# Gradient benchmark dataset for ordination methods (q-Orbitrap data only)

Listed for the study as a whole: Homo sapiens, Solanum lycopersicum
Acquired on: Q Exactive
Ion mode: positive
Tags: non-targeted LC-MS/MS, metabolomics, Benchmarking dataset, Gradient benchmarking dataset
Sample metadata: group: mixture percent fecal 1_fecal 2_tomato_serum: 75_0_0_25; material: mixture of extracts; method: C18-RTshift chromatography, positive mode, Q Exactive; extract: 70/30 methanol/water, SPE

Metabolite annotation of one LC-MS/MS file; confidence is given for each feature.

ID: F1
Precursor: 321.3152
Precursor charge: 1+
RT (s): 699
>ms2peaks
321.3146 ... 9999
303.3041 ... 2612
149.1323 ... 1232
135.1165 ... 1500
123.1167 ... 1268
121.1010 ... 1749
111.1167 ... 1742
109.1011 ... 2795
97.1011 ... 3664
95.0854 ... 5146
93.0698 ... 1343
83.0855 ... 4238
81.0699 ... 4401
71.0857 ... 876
The ion is C22H41O+. Class: Fatty Acyls.
Peak assignments: 71.0857 C5H11+; 81.0699 C6H9+; 83.0855 C6H11+; 93.0698 C7H9+; 95.0854 C7H11+; 97.1011 C7H13+; 109.1011 C8H13+; 111.1167 C8H15+; 149.1323 C11H17+; 303.3041 C22H39+ loss of H2O; 321.3146 precursor

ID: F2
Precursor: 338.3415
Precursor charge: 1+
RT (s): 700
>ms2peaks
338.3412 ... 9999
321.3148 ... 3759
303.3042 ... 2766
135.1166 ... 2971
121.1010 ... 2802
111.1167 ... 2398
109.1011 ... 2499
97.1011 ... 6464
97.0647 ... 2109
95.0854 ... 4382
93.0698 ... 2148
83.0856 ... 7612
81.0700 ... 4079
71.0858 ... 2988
The ion is C22H44NO+. Class: Fatty Acyls.
Peak assignments: 71.0858 C5H11+; 81.0700 C6H9+; 83.0856 C6H11+; 93.0698 C7H9+; 95.0854 C7H11+; 97.0647 C6H9O+; 97.1011 C7H13+; 109.1011 C8H13+; 111.1167 C8H15+; 303.3042 C22H39+ loss of H2O + NH3; 321.3148 C22H41O+ loss of NH3; 338.3412 precursor

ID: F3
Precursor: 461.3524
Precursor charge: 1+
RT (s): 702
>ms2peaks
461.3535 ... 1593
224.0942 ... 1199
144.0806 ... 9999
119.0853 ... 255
Best ion formula, uncertain: C31H45N2O+.
Peak assignments: 144.0806 C10H10N+; 224.0942 C14H12N2O+•; 461.3535 precursor
